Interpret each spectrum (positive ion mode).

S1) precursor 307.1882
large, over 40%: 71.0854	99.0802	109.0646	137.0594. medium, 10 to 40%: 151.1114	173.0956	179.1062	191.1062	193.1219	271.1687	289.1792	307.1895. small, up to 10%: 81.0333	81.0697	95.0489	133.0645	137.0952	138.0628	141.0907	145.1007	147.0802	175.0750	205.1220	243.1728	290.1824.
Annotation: Ion formula C18H27O4+; adduct and structure open. (p = 1.00). RT = 334 s.
Peaks: m/z 307.1895 C18H27O4+ precursor; m/z 289.1792 C18H25O3+ (loss of H2O); m/z 271.1687 C18H23O2+ (loss of 2 H2O); m/z 193.1219 C12H17O2+ (loss of C6H10O2); m/z 191.1062 C12H15O2+ (loss of C6H12O2); m/z 179.1062 C11H15O2+ (loss of C7H12O2); m/z 175.0750 C11H11O2+ (loss of C7H16O2); m/z 173.0956 C12H13O+ (loss of C6H14O3); m/z 151.1114 C10H15O+ (loss of C8H12O3); m/z 147.0802 C10H11O+ (loss of C8H16O3); m/z 137.0952 C9H13O+ (loss of C9H14O3); m/z 137.0594 C8H9O2+ (loss of C10H18O2); m/z 109.0646 C7H9O+ (loss of C11H18O3); m/z 99.0802 C6H11O+; m/z 95.0489 C6H7O+; m/z 81.0697 C6H9+; m/z 81.0333 C5H5O+; m/z 71.0854 C5H11+

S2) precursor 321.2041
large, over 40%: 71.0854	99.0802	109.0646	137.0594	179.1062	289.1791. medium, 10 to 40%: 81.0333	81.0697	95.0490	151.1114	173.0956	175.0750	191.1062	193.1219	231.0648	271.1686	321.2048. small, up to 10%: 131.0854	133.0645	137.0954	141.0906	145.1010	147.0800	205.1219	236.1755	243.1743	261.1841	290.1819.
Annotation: Ion formula C19H29O4+; adduct and structure open. (p = 1.00). RT = 335 s.
Peaks: m/z 321.2048 C19H29O4+ precursor; m/z 289.1791 C18H25O3+ (loss of CH4O); m/z 271.1686 C18H23O2+ (loss of CH6O2); m/z 261.1841 C17H25O2+ (loss of C2H4O2); m/z 243.1743 C17H23O+ (loss of C2H6O3); m/z 205.1219 C13H17O2+ (loss of C6H12O2); m/z 193.1219 C12H17O2+ (loss of C7H12O2); m/z 191.1062 C12H15O2+ (loss of C7H14O2); m/z 179.1062 C11H15O2+ (loss of C8H14O2); m/z 175.0750 C11H11O2+ (loss of C8H18O2); m/z 173.0956 C12H13O+ (loss of C7H16O3); m/z 151.1114 C10H15O+ (loss of C9H14O3); m/z 147.0800 C10H11O+ (loss of C9H18O3); m/z 145.1010 C11H13+ (loss of C8H16O4); m/z 141.0906 C8H13O2+ (loss of C11H16O2); m/z 137.0954 C9H13O+ (loss of C10H16O3); m/z 137.0594 C8H9O2+ (loss of C11H20O2); m/z 133.0645 C9H9O+ (loss of C10H20O3); m/z 131.0854 C10H11+ (loss of C9H18O4); m/z 109.0646 C7H9O+; m/z 99.0802 C6H11O+; m/z 95.0490 C6H7O+; m/z 81.0697 C6H9+; m/z 81.0333 C5H5O+; m/z 71.0854 C5H11+

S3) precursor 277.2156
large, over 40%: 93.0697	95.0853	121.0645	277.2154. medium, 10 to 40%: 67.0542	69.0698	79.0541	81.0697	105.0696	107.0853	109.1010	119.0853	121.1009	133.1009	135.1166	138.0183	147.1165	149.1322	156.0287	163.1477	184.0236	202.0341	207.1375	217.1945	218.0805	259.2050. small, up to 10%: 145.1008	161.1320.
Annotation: Ion formula C18H29O2+; adduct and structure open. May be an in-source fragment. (p = 1.00). RT = 335 s.
Peaks: m/z 277.2154 C18H29O2+ precursor; m/z 259.2050 C18H27O+ (loss of H2O); m/z 217.1945 C16H25+ (loss of C2H4O2); m/z 207.1375 C13H19O2+ (loss of C5H10); m/z 163.1477 C12H19+ (loss of C6H10O2); m/z 161.1320 C12H17+ (loss of C6H12O2); m/z 149.1322 C11H17+ (loss of C7H12O2); m/z 147.1165 C11H15+ (loss of C7H14O2); m/z 145.1008 C11H13+ (loss of C7H16O2); m/z 135.1166 C10H15+ (loss of C8H14O2); m/z 133.1009 C10H13+ (loss of C8H16O2); m/z 121.0645 C8H9O+ (loss of C10H20O); m/z 119.0853 C9H11+ (loss of C9H18O2); m/z 109.1010 C8H13+ (loss of C10H16O2); m/z 107.0853 C8H11+ (loss of C10H18O2); m/z 105.0696 C8H9+ (loss of C10H20O2); m/z 95.0853 C7H11+ (loss of C11H18O2); m/z 93.0697 C7H9+ (loss of C11H20O2); m/z 81.0697 C6H9+ (loss of C12H20O2); m/z 79.0541 C6H7+ (loss of C12H22O2); m/z 69.0698 C5H9+; m/z 67.0542 C5H7+

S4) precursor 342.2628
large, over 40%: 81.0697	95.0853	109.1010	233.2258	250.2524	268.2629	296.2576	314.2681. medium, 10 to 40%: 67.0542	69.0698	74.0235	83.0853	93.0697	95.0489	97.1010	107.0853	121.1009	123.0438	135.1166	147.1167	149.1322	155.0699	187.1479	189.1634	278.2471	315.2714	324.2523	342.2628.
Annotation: Ion formula C19H36NO4+; adduct and structure open. (p = 0.99). RT = 336 s.
Peaks: m/z 342.2628 C19H36NO4+ precursor; m/z 324.2523 C19H34NO3+ (loss of H2O); m/z 314.2681 C18H36NO3+ (loss of CO); m/z 296.2576 C18H34NO2+ (loss of CH2O2); m/z 278.2471 C18H32NO+ (loss of CH2O2 + H2O); m/z 268.2629 C17H34NO+ (loss of C2H2O3); m/z 250.2524 C17H32N+ (loss of C2H4O4); m/z 233.2258 C17H29+ (loss of C2H7NO4); m/z 187.1479 C14H19+ (loss of C5H17NO4); m/z 155.0699 C8H11O3+ (loss of C11H25NO); m/z 149.1322 C11H17+ (loss of C8H19NO4); m/z 147.1167 C11H15+ (loss of C8H21NO4); m/z 135.1166 C10H15+; m/z 123.0438 C7H7O2+; m/z 109.1010 C8H13+; m/z 107.0853 C8H11+; m/z 97.1010 C7H13+; m/z 95.0853 C7H11+; m/z 95.0489 C6H7O+; m/z 93.0697 C7H9+; m/z 83.0853 C6H11+; m/z 81.0697 C6H9+; m/z 74.0235 C2H4NO2+; m/z 69.0698 C5H9+; m/z 67.0542 C5H7+

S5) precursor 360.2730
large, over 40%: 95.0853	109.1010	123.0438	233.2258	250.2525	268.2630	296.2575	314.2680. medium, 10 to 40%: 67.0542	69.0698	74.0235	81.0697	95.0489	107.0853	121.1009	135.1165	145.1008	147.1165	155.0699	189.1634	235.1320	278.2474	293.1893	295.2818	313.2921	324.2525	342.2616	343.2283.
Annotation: Ion formula C19H38NO5+; adduct and structure open. (p = 0.91). RT = 336 s.
Peaks: m/z 324.2525 C19H34NO3+ (loss of 2 H2O); m/z 314.2680 C18H36NO3+ (loss of CH2O2); m/z 296.2575 C18H34NO2+ (loss of CH2O2 + H2O); m/z 278.2474 C18H32NO+ (loss of CH6O4); m/z 268.2630 C17H34NO+ (loss of C2H4O4); m/z 250.2525 C17H32N+ (loss of C2H6O5); m/z 233.2258 C17H29+ (loss of C2H9NO5); m/z 189.1634 C14H21+ (loss of C5H17NO5); m/z 155.0699 C8H11O3+; m/z 147.1165 C11H15+; m/z 145.1008 C11H13+; m/z 135.1165 C10H15+; m/z 123.0438 C7H7O2+; m/z 109.1010 C8H13+; m/z 107.0853 C8H11+; m/z 95.0853 C7H11+; m/z 95.0489 C6H7O+; m/z 81.0697 C6H9+; m/z 74.0235 C2H4NO2+; m/z 69.0698 C5H9+; m/z 67.0542 C5H7+

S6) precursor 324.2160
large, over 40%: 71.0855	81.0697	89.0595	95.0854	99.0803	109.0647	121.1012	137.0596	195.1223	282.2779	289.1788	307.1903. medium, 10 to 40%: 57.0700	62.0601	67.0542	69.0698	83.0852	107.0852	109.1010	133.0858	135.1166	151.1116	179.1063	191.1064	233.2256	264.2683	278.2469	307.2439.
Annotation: Ion formula C18H30NO4+; adduct and structure open. (p = 1.00). RT = 338 s.
Peaks: m/z 307.1903 C18H27O4+ (loss of NH3); m/z 289.1788 C18H25O3+ (loss of H2O + NH3); m/z 233.2256 C17H29+ (loss of CHNO4); m/z 191.1064 C12H15O2+ (loss of C6H15NO2); m/z 179.1063 C11H15O2+ (loss of C7H15NO2); m/z 151.1116 C10H15O+ (loss of C8H15NO3); m/z 137.0596 C8H9O2+ (loss of C10H21NO2); m/z 135.1166 C10H15+ (loss of C8H15NO4); m/z 109.1010 C8H13+; m/z 109.0647 C7H9O+; m/z 107.0852 C8H11+; m/z 99.0803 C6H11O+; m/z 95.0854 C7H11+; m/z 83.0852 C6H11+; m/z 81.0697 C6H9+; m/z 71.0855 C5H11+; m/z 69.0698 C5H9+; m/z 67.0542 C5H7+; m/z 57.0700 C4H9+

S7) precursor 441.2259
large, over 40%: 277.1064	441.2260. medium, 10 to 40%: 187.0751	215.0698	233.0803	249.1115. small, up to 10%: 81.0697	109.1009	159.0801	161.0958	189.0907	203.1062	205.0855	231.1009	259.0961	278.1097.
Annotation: Ion formula C26H33O6+; adduct and structure open. (p = 0.97). RT = 338 s.
Peaks: m/z 441.2260 C26H33O6+ precursor; m/z 277.1064 C15H17O5+ (loss of C11H16O); m/z 259.0961 C15H15O4+ (loss of C11H18O2); m/z 249.1115 C14H17O4+ (loss of C12H16O2); m/z 233.0803 C13H13O4+; m/z 231.1009 C14H15O3+; m/z 215.0698 C13H11O3+; m/z 205.0855 C12H13O3+; m/z 203.1062 C13H15O2+; m/z 187.0751 C12H11O2+; m/z 159.0801 C11H11O+

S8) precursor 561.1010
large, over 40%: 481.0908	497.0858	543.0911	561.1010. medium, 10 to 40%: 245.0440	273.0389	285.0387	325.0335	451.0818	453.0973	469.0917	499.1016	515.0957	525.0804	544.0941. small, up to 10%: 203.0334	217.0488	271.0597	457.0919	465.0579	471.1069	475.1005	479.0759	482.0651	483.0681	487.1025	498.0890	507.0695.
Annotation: Ion formula C29H21O12+; adduct and structure open. (p = 0.99). RT = 338 s.
Peaks: m/z 561.1010 C29H21O12+ precursor; m/z 543.0911 C29H19O11+ (loss of H2O); m/z 525.0804 C29H17O10+ (loss of 2 H2O); m/z 515.0957 C28H19O10+ (loss of CH2O2); m/z 507.0695 C29H15O9+ (loss of 3 H2O); m/z 499.1016 C28H19O9+ (loss of CH2O3); m/z 497.0858 C28H17O9+ (loss of CH2O2 + H2O); m/z 487.1025 C27H19O9+ (loss of C2H2O3); m/z 481.0908 C28H17O8+ (loss of CH4O4); m/z 479.0759 C28H15O8+ (loss of CH6O4); m/z 475.1005 C26H19O9+ (loss of C3H2O3); m/z 471.1069 C27H19O8+ (loss of C2H2O4); m/z 469.0917 C27H17O8+ (loss of C2H4O4); m/z 457.0919 C26H17O8+ (loss of C3H4O4); m/z 453.0973 C27H17O7+ (loss of C2H4O5); m/z 451.0818 C27H15O7+ (loss of C2H6O5); m/z 325.0335 C17H9O7+; m/z 285.0387 C15H9O6+; m/z 273.0389 C14H9O6+; m/z 271.0597 C15H11O5+; m/z 245.0440 C13H9O5+; m/z 217.0488 C12H9O4+; m/z 203.0334 C11H7O4+

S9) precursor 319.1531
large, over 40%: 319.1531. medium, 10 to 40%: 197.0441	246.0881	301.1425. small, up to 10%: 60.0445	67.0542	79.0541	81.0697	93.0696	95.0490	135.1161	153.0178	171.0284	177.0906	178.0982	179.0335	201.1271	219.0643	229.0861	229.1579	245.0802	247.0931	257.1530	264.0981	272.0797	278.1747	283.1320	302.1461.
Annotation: C18H23O5+; most likely C18H22O5 as [M+H]+. No structure assigned. (p = 0.93). RT = 338 s.
Peaks: m/z 319.1531 C18H23O5+ precursor; m/z 301.1425 C18H21O4+ (loss of H2O); m/z 283.1320 C18H19O3+ (loss of 2 H2O); m/z 264.0981 C14H16O5+•; m/z 257.1530 C17H21O2+ (loss of CH2O3); m/z 246.0881 C14H14O4+•; m/z 245.0802 C14H13O4+ (loss of C4H10O); m/z 229.1579 C16H21O+ (loss of C2H2O4); m/z 229.0861 C14H13O3+ (loss of C4H10O2); m/z 219.0643 C12H11O4+ (loss of C6H12O); m/z 201.1271 C14H17O+ (loss of C4H6O4); m/z 197.0441 C9H9O5+ (loss of C9H14); m/z 179.0335 C9H7O4+ (loss of C9H16O); m/z 177.0906 C11H13O2+ (loss of C7H10O3); m/z 171.0284 C7H7O5+ (loss of C11H16); m/z 153.0178 C7H5O4+ (loss of C11H18O); m/z 135.1161 C10H15+ (loss of C8H8O5); m/z 95.0490 C6H7O+; m/z 93.0696 C7H9+; m/z 81.0697 C6H9+; m/z 79.0541 C6H7+; m/z 67.0542 C5H7+

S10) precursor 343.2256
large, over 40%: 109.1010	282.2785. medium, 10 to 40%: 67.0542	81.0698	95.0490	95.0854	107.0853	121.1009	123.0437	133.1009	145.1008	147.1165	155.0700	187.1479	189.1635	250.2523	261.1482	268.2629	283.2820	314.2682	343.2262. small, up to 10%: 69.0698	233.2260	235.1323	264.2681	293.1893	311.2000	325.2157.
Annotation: Ion formula C22H31O3+; adduct and structure open. (p = 1.00). RT = 339 s.
Peaks: m/z 343.2262 C22H31O3+ precursor; m/z 325.2157 C22H29O2+ (loss of H2O); m/z 311.2000 C21H27O2+ (loss of CH4O); m/z 293.1893 C21H25O+ (loss of CH6O2); m/z 261.1482 C16H21O3+ (loss of C6H10); m/z 235.1323 C14H19O3+ (loss of C8H12); m/z 189.1635 C14H21+ (loss of C8H10O3); m/z 187.1479 C14H19+ (loss of C8H12O3); m/z 155.0700 C8H11O3+ (loss of C14H20); m/z 147.1165 C11H15+ (loss of C11H16O3); m/z 145.1008 C11H13+ (loss of C11H18O3); m/z 133.1009 C10H13+; m/z 123.0437 C7H7O2+; m/z 109.1010 C8H13+; m/z 107.0853 C8H11+; m/z 95.0854 C7H11+; m/z 95.0490 C6H7O+; m/z 81.0698 C6H9+; m/z 69.0698 C5H9+; m/z 67.0542 C5H7+

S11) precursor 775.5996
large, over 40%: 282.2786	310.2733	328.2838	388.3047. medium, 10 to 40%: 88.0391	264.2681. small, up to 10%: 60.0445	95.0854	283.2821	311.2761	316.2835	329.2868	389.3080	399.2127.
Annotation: Unassigned. RT = 340 s

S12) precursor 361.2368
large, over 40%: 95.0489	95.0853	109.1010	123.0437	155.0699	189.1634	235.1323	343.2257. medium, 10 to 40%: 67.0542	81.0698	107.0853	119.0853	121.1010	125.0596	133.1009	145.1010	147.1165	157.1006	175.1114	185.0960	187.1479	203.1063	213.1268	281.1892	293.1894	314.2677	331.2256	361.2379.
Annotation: Ion formula C22H33O4+; adduct and structure open. Class: Prenol lipids. (p = 1.00). RT = 340 s.
Peaks: m/z 361.2379 C22H33O4+ precursor; m/z 343.2257 C22H31O3+ (loss of H2O); m/z 331.2256 C21H31O3+ (loss of CH2O); m/z 293.1894 C21H25O+ (loss of CH8O3); m/z 281.1892 C20H25O+ (loss of C2H8O3); m/z 235.1323 C14H19O3+ (loss of C8H14O); m/z 213.1268 C15H17O+ (loss of C7H16O3); m/z 203.1063 C13H15O2+ (loss of C9H18O2); m/z 189.1634 C14H21+ (loss of C8H12O4); m/z 187.1479 C14H19+ (loss of C8H14O4); m/z 185.0960 C13H13O+ (loss of C9H20O3); m/z 175.1114 C12H15O+ (loss of C10H18O3); m/z 157.1006 C12H13+; m/z 155.0699 C8H11O3+; m/z 147.1165 C11H15+; m/z 145.1010 C11H13+; m/z 133.1009 C10H13+; m/z 125.0596 C7H9O2+; m/z 123.0437 C7H7O2+; m/z 119.0853 C9H11+; m/z 109.1010 C8H13+; m/z 107.0853 C8H11+; m/z 95.0853 C7H11+; m/z 95.0489 C6H7O+; m/z 81.0698 C6H9+; m/z 67.0542 C5H7+

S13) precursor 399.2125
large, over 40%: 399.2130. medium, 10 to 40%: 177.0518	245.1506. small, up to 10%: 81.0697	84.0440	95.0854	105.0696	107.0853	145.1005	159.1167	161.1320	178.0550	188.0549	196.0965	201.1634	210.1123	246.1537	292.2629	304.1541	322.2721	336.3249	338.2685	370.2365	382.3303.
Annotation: C22H32NaO5+; most likely C22H32O5 as [M+Na]+. No structure assigned. (p = 0.91). RT = 341 s.
Peaks: m/z 399.2130 C22H32NaO5+ precursor; m/z 245.1506 C14H22NaO2+ (loss of C8H10O3); m/z 201.1634 C15H21+ (loss of C7H11NaO5); m/z 177.0518 C8H10NaO3+; m/z 145.1005 C11H13+; m/z 107.0853 C8H11+; m/z 105.0696 C8H9+; m/z 95.0854 C7H11+; m/z 81.0697 C6H9+

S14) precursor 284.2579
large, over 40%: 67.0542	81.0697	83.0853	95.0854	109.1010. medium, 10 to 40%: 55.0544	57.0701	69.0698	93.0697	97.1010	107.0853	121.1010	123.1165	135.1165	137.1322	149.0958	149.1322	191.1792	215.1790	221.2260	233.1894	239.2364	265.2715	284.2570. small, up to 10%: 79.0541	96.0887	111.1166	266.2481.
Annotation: Tentative composition C17H34NO2+. (p = 0.82). RT = 341 s.
Peaks: m/z 284.2570 C17H34NO2+ precursor; m/z 266.2481 C17H32NO+ (loss of H2O); m/z 239.2364 C16H31O+ (loss of CH3NO); m/z 221.2260 C16H29+ (loss of CH5NO2); m/z 191.1792 C14H23+ (loss of C3H11NO2); m/z 149.1322 C11H17+ (loss of C6H17NO2); m/z 149.0958 C10H13O+ (loss of C7H21NO); m/z 137.1322 C10H17+ (loss of C7H17NO2); m/z 135.1165 C10H15+ (loss of C7H19NO2); m/z 123.1165 C9H15+ (loss of C8H19NO2); m/z 111.1166 C8H15+ (loss of C9H19NO2); m/z 109.1010 C8H13+ (loss of C9H21NO2); m/z 107.0853 C8H11+ (loss of C9H23NO2); m/z 97.1010 C7H13+ (loss of C10H21NO2); m/z 95.0854 C7H11+ (loss of C10H23NO2); m/z 93.0697 C7H9+ (loss of C10H25NO2); m/z 83.0853 C6H11+; m/z 81.0697 C6H9+; m/z 79.0541 C6H7+; m/z 69.0698 C5H9+; m/z 67.0542 C5H7+; m/z 57.0701 C4H9+; m/z 55.0544 C4H7+

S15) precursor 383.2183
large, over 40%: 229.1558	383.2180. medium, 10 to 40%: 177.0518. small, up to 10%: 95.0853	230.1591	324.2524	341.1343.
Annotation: C22H32NaO4+; most likely C22H32O4 as [M+Na]+. No structure assigned. (p = 0.98). RT = 342 s.
Peaks: m/z 383.2180 C22H32NaO4+ precursor; m/z 229.1558 C14H22NaO+ (loss of C8H10O3); m/z 177.0518 C8H10NaO3+

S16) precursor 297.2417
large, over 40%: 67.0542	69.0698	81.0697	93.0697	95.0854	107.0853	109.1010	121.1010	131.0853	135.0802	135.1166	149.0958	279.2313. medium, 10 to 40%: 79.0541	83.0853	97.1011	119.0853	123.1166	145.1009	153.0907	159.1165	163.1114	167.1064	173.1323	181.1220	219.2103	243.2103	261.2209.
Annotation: Ion formula C18H33O3+; adduct and structure open. (p = 1.00). RT = 342 s.
Peaks: m/z 279.2313 C18H31O2+ (loss of H2O); m/z 261.2209 C18H29O+ (loss of 2 H2O); m/z 243.2103 C18H27+ (loss of 3 H2O); m/z 219.2103 C16H27+ (loss of C2H6O3); m/z 181.1220 C11H17O2+ (loss of C7H16O); m/z 167.1064 C10H15O2+ (loss of C8H18O); m/z 163.1114 C11H15O+ (loss of C7H18O2); m/z 159.1165 C12H15+ (loss of C6H18O3); m/z 153.0907 C9H13O2+ (loss of C9H20O); m/z 149.0958 C10H13O+ (loss of C8H20O2); m/z 145.1009 C11H13+ (loss of C7H20O3); m/z 135.1166 C10H15+ (loss of C8H18O3); m/z 135.0802 C9H11O+ (loss of C9H22O2); m/z 131.0853 C10H11+ (loss of C8H22O3); m/z 123.1166 C9H15+ (loss of C9H18O3); m/z 119.0853 C9H11+ (loss of C9H22O3); m/z 109.1010 C8H13+ (loss of C10H20O3); m/z 107.0853 C8H11+ (loss of C10H22O3); m/z 97.1011 C7H13+; m/z 95.0854 C7H11+; m/z 93.0697 C7H9+; m/z 83.0853 C6H11+; m/z 81.0697 C6H9+; m/z 79.0541 C6H7+; m/z 69.0698 C5H9+; m/z 67.0542 C5H7+

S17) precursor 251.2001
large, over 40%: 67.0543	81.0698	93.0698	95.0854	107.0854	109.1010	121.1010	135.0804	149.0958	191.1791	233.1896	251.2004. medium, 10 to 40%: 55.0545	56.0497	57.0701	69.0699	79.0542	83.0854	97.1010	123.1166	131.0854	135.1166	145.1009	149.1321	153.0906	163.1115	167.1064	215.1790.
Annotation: C16H26O2, seen as [M+H]+. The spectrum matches Sclareolide, CC1(C)CCCC2(C)C1CCC1(C)OC(=O)CC12 (MSI level 2). RT = 343 s.
Peaks: m/z 251.2004 C16H27O2+ precursor; m/z 233.1896 C16H25O+ (loss of H2O); m/z 215.1790 C16H23+ (loss of 2 H2O); m/z 191.1791 C14H23+ (loss of C2H4O2); m/z 167.1064 C10H15O2+ (loss of C6H12); m/z 163.1115 C11H15O+ (loss of C5H12O); m/z 153.0906 C9H13O2+ (loss of C7H14); m/z 149.1321 C11H17+ (loss of C5H10O2); m/z 149.0958 C10H13O+ (loss of C6H14O); m/z 135.1166 C10H15+ (loss of C6H12O2); m/z 131.0854 C10H11+ (loss of C6H16O2); m/z 123.1166 C9H15+ (loss of C7H12O2); m/z 109.1010 C8H13+ (loss of C8H14O2); m/z 107.0854 C8H11+ (loss of C8H16O2); m/z 97.1010 C7H13+ (loss of C9H14O2); m/z 95.0854 C7H11+ (loss of C9H16O2); m/z 93.0698 C7H9+ (loss of C9H18O2); m/z 83.0854 C6H11+ (loss of C10H16O2); m/z 81.0698 C6H9+ (loss of C10H18O2); m/z 79.0542 C6H7+ (loss of C10H20O2); m/z 69.0699 C5H9+ (loss of C11H18O2); m/z 67.0543 C5H7+ (loss of C11H20O2); m/z 57.0701 C4H9+ (loss of C12H18O2); m/z 55.0545 C4H7+ (loss of C12H20O2)

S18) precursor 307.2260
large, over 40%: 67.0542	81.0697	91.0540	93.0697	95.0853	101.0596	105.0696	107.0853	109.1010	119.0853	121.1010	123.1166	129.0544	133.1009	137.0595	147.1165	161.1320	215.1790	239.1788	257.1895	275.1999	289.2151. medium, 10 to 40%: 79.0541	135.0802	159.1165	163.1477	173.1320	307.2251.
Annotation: Ion formula C19H31O3+; adduct and structure open. (p = 1.00). RT = 343 s.
Peaks: m/z 307.2251 C19H31O3+ precursor; m/z 289.2151 C19H29O2+ (loss of H2O); m/z 275.1999 C18H27O2+ (loss of CH4O); m/z 257.1895 C18H25O+ (loss of CH6O2); m/z 239.1788 C18H23+ (loss of CH8O3); m/z 215.1790 C16H23+ (loss of C3H8O3); m/z 173.1320 C13H17+ (loss of C6H14O3); m/z 163.1477 C12H19+ (loss of C7H12O3); m/z 161.1320 C12H17+ (loss of C7H14O3); m/z 159.1165 C12H15+ (loss of C7H16O3); m/z 147.1165 C11H15+ (loss of C8H16O3); m/z 137.0595 C8H9O2+ (loss of C11H22O); m/z 135.0802 C9H11O+ (loss of C10H20O2); m/z 133.1009 C10H13+ (loss of C9H18O3); m/z 129.0544 C6H9O3+ (loss of C13H22); m/z 123.1166 C9H15+ (loss of C10H16O3); m/z 119.0853 C9H11+ (loss of C10H20O3); m/z 109.1010 C8H13+ (loss of C11H18O3); m/z 107.0853 C8H11+; m/z 105.0696 C8H9+; m/z 101.0596 C5H9O2+; m/z 95.0853 C7H11+; m/z 93.0697 C7H9+; m/z 91.0540 C7H7+; m/z 81.0697 C6H9+; m/z 79.0541 C6H7+; m/z 67.0542 C5H7+

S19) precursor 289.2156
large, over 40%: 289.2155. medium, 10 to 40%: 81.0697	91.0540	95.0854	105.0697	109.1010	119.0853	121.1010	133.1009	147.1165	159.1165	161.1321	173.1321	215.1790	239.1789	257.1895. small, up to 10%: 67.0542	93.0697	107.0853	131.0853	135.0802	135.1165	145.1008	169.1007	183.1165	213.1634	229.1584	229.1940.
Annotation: Ion formula C19H29O2+; adduct and structure open. (p = 1.00) Co-elutes with S18, which gives this ion as a fragment: possibly formed in the source. RT = 343 s.
Peaks: m/z 289.2155 C19H29O2+ precursor; m/z 257.1895 C18H25O+ (loss of CH4O); m/z 239.1789 C18H23+ (loss of CH6O2); m/z 229.1940 C17H25+ (loss of C2H4O2); m/z 229.1584 C16H21O+ (loss of C3H8O); m/z 215.1790 C16H23+ (loss of C3H6O2); m/z 213.1634 C16H21+ (loss of C3H8O2); m/z 173.1321 C13H17+ (loss of C6H12O2); m/z 161.1321 C12H17+ (loss of C7H12O2); m/z 159.1165 C12H15+ (loss of C7H14O2); m/z 147.1165 C11H15+ (loss of C8H14O2); m/z 145.1008 C11H13+ (loss of C8H16O2); m/z 135.1165 C10H15+ (loss of C9H14O2); m/z 135.0802 C9H11O+ (loss of C10H18O); m/z 133.1009 C10H13+ (loss of C9H16O2); m/z 131.0853 C10H11+ (loss of C9H18O2); m/z 119.0853 C9H11+ (loss of C10H18O2); m/z 109.1010 C8H13+ (loss of C11H16O2); m/z 107.0853 C8H11+ (loss of C11H18O2); m/z 105.0697 C8H9+ (loss of C11H20O2); m/z 95.0854 C7H11+ (loss of C12H18O2); m/z 93.0697 C7H9+ (loss of C12H20O2); m/z 91.0540 C7H7+ (loss of C12H22O2); m/z 81.0697 C6H9+; m/z 67.0542 C5H7+

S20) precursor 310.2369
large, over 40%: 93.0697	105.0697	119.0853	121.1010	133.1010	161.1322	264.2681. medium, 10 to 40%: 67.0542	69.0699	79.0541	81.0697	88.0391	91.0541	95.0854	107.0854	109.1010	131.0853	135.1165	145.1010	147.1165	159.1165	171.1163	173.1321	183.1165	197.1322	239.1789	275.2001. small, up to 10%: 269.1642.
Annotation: Ion formula C18H32NO3+; adduct and structure open. (p = 1.00). RT = 344 s.
Peaks: m/z 275.2001 C18H27O2+ (loss of H2O + NH3); m/z 239.1789 C18H23+ (loss of H9NO3); m/z 197.1322 C15H17+ (loss of C3H15NO3); m/z 161.1322 C12H17+ (loss of C6H15NO3); m/z 159.1165 C12H15+ (loss of C6H17NO3); m/z 147.1165 C11H15+ (loss of C7H17NO3); m/z 145.1010 C11H13+ (loss of C7H19NO3); m/z 135.1165 C10H15+ (loss of C8H17NO3); m/z 133.1010 C10H13+ (loss of C8H19NO3); m/z 131.0853 C10H11+ (loss of C8H21NO3); m/z 119.0853 C9H11+ (loss of C9H21NO3); m/z 109.1010 C8H13+; m/z 107.0854 C8H11+; m/z 105.0697 C8H9+; m/z 95.0854 C7H11+; m/z 93.0697 C7H9+; m/z 91.0541 C7H7+; m/z 81.0697 C6H9+; m/z 79.0541 C6H7+; m/z 69.0699 C5H9+; m/z 67.0542 C5H7+

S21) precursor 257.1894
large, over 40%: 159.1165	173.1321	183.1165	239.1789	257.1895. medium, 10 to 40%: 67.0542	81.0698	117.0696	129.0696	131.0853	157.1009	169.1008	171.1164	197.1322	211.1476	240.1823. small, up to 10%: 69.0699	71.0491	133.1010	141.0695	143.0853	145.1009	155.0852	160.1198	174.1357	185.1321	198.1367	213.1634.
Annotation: Ion formula C18H25O+; adduct and structure open. (p = 1.00) Co-elutes with S18, which gives this ion as a fragment: possibly formed in the source. RT = 344 s.
Peaks: m/z 257.1895 C18H25O+ precursor; m/z 239.1789 C18H23+ (loss of H2O); m/z 213.1634 C16H21+ (loss of C2H4O); m/z 211.1476 C16H19+ (loss of C2H6O); m/z 197.1322 C15H17+ (loss of C3H8O); m/z 185.1321 C14H17+ (loss of C4H8O); m/z 183.1165 C14H15+ (loss of C4H10O); m/z 173.1321 C13H17+ (loss of C5H8O); m/z 171.1164 C13H15+ (loss of C5H10O); m/z 169.1008 C13H13+ (loss of C5H12O); m/z 159.1165 C12H15+ (loss of C6H10O); m/z 157.1009 C12H13+ (loss of C6H12O); m/z 155.0852 C12H11+ (loss of C6H14O); m/z 145.1009 C11H13+ (loss of C7H12O); m/z 143.0853 C11H11+ (loss of C7H14O); m/z 141.0695 C11H9+ (loss of C7H16O); m/z 133.1010 C10H13+ (loss of C8H12O); m/z 131.0853 C10H11+ (loss of C8H14O); m/z 129.0696 C10H9+ (loss of C8H16O); m/z 117.0696 C9H9+ (loss of C9H16O); m/z 81.0698 C6H9+ (loss of C12H16O); m/z 69.0699 C5H9+ (loss of C13H16O); m/z 67.0542 C5H7+ (loss of C13H18O)

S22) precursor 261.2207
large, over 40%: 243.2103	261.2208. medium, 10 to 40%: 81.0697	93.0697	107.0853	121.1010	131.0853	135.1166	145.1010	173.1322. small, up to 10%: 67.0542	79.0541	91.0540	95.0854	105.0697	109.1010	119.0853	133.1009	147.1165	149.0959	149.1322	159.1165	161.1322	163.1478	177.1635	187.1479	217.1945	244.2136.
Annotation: Ion formula C18H29O+; adduct and structure open. (p = 1.00) Co-elutes with S16, which gives this ion as a fragment: possibly formed in the source. RT = 344 s.
Peaks: m/z 261.2208 C18H29O+ precursor; m/z 243.2103 C18H27+ (loss of H2O); m/z 217.1945 C16H25+ (loss of C2H4O); m/z 187.1479 C14H19+ (loss of C4H10O); m/z 177.1635 C13H21+ (loss of C5H8O); m/z 173.1322 C13H17+ (loss of C5H12O); m/z 163.1478 C12H19+ (loss of C6H10O); m/z 161.1322 C12H17+ (loss of C6H12O); m/z 159.1165 C12H15+ (loss of C6H14O); m/z 149.1322 C11H17+ (loss of C7H12O); m/z 149.0959 C10H13O+ (loss of C8H16); m/z 147.1165 C11H15+ (loss of C7H14O); m/z 145.1010 C11H13+ (loss of C7H16O); m/z 135.1166 C10H15+ (loss of C8H14O); m/z 133.1009 C10H13+ (loss of C8H16O); m/z 131.0853 C10H11+ (loss of C8H18O); m/z 119.0853 C9H11+ (loss of C9H18O); m/z 109.1010 C8H13+ (loss of C10H16O); m/z 107.0853 C8H11+ (loss of C10H18O); m/z 105.0697 C8H9+ (loss of C10H20O); m/z 95.0854 C7H11+ (loss of C11H18O); m/z 93.0697 C7H9+ (loss of C11H20O); m/z 91.0540 C7H7+ (loss of C11H22O); m/z 81.0697 C6H9+ (loss of C12H20O); m/z 79.0541 C6H7+ (loss of C12H22O); m/z 67.0542 C5H7+ (loss of C13H22O)

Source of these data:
Source: Alternaria
Mass spectrometer: Q Exactive
Extract: ethyl acetate
Material: fungal culture extract
Time: 3 weeks
Method: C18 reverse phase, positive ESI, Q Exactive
Project: Chemical and Genetic Fungal Diversity
